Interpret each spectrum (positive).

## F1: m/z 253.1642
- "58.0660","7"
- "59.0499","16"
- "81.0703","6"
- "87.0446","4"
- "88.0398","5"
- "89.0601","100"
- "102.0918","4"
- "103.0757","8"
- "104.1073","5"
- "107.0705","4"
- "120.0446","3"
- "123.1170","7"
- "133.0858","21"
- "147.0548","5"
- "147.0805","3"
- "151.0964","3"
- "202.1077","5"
Likely formula C11H24O6 ([M+H]+, ion C11H25O6+). Estimated probability 0.99. Eluted at 7.2 min. Collision energy 30.

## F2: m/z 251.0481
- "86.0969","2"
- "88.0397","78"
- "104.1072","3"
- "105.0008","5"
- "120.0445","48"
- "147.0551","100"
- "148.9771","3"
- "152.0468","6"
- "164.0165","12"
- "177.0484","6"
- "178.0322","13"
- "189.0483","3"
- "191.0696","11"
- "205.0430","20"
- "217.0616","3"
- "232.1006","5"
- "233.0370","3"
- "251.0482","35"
Fragments: 205.0430 C10H9N2OS+, 178.0322 C9H8NOS+, 164.0165 C8H6NOS+, 147.0551 C8H7N2O+, 120.0445 C7H6NO+, 88.0397 C3H6NO2+. Likely formula C11H10N2O3S ([M+H]+, ion C11H11N2O3S+). Estimated probability 0.96. Eluted at 7.2 min. Collision energy 30.
Structure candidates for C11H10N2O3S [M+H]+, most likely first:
- O=C(O)C1CSC2(N1)C(=O)Nc1ccccc12 0.26
- O=C(O)C1CSC2Nc3ccccc3C(=O)N21 (in silico) 0.09
- none of these 0.65

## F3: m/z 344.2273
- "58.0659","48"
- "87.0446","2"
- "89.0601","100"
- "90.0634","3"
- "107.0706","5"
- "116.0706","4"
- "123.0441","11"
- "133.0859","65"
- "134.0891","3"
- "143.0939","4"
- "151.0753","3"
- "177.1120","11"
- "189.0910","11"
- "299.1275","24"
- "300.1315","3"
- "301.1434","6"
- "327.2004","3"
Ion formula C14H34NO8+; adduct and structure open. Class: Organooxygen compounds. Estimated probability 1.00. Eluted at 7.2 min. Collision energy 30.

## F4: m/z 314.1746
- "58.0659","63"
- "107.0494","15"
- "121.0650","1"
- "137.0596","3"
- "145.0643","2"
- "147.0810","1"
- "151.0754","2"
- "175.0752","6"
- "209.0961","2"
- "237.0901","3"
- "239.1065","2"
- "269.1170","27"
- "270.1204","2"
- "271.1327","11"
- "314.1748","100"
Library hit: Lotusine; C19H24NO3; [M]+; COc1cc2c(cc1O)CC[N+](C)(C)C2Cc1ccc(O)cc1. Alternative with the same formula: Magnocurarine (COc1cc2c(cc1O)C(Cc1ccc(O)cc1)[N+](C)(C)CC2). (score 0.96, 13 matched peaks). Eluted at 7.2 min. Collision energy 30.

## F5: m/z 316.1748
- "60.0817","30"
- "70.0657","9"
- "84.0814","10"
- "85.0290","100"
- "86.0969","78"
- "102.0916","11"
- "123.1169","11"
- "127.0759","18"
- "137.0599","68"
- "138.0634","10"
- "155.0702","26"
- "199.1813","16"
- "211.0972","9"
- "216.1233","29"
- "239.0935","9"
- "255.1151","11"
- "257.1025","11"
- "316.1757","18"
Main product ions: 86.0969 C5H12N+, 85.0290 C4H5O2+. Lipid: CAR 8:2;O2 (C15H25NO6, [M+H]+). Eluted at 7.2 min. Collision energy 30.

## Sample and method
Organism or sample type: Mus musculus
MS platform: Thermo Q Exactive Orbitrap
Sample metadata: method: positive mode; time: day 21 after surgery; treatment: sham surgery; strain: C57BL/6; material: kidney
Project: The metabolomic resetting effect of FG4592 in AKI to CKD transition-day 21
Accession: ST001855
